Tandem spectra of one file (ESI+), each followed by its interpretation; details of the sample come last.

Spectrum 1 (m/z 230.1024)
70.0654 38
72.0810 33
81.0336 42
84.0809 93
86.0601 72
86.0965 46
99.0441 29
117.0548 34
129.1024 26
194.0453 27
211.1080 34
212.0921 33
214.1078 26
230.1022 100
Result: Ion C10H16NO5+, likely [M+H]+ of C10H15NO5; structure open. RT 0.4 min.
Peak assignments: m/z 70.0654 C4H8N+; m/z 72.0810 C4H10N+; m/z 81.0336 C5H5O+; m/z 84.0809 C5H10N+; m/z 86.0601 C4H8NO+; m/z 86.0965 C5H12N+; m/z 99.0441 C5H7O2+; m/z 117.0548 C5H9O3+; m/z 212.0921 C10H14NO4+ (H2O lost); m/z 230.1022 precursor

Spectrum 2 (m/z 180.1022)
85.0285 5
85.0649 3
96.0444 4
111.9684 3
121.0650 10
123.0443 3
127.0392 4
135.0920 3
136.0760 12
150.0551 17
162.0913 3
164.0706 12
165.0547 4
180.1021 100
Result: Ion formula C10H14NO2+; adduct and structure open. RT 0.4 min.
Peak assignments: m/z 85.0285 C4H5O2+ (C6H9N lost); m/z 85.0649 C5H9O+ (C5H5NO lost); m/z 96.0444 C5H6NO+ (C5H8O lost); m/z 121.0650 C8H9O+ (C2H5NO lost); m/z 123.0443 C7H7O2+ (C3H7N lost); m/z 136.0760 C8H10NO+ (C2H4O lost); m/z 150.0551 C8H8NO2+ (C2H6 lost); m/z 162.0913 C10H12NO+ (H2O lost); m/z 164.0706 C9H10NO2+ (CH4 lost); m/z 180.1021 precursor

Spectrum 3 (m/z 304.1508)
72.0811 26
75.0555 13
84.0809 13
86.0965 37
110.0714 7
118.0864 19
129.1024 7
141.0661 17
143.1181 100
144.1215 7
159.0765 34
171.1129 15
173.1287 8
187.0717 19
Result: Ion C12H22N3O6+, likely [M+H]+ of C12H21N3O6; structure open. RT 0.4 min.
Peak assignments: m/z 72.0811 C4H10N+; m/z 75.0555 C2H7N2O+; m/z 84.0809 C5H10N+; m/z 86.0965 C5H12N+; m/z 110.0714 C5H8N3+; m/z 118.0864 C5H12NO2+; m/z 129.1024 C6H13N2O+; m/z 141.0661 C6H9N2O2+; m/z 143.1181 C7H15N2O+; m/z 159.0765 C6H11N2O3+; m/z 171.1129 C8H15N2O2+; m/z 173.1287 C8H17N2O2+; m/z 187.0717 C7H11N2O4+
Chance of each structure for C12H21N3O6 [M+H]+: Gly-Ile-Asp, CCC(C)C(NC(=O)CN)C(=O)NC(CC(=O)O)C(=O)O, p=0.09; Gly-Leu-Asp, CC(C)CC(NC(=O)CN)C(=O)NC(CC(=O)O)C(=O)O, p=0.04; something else, p=0.87

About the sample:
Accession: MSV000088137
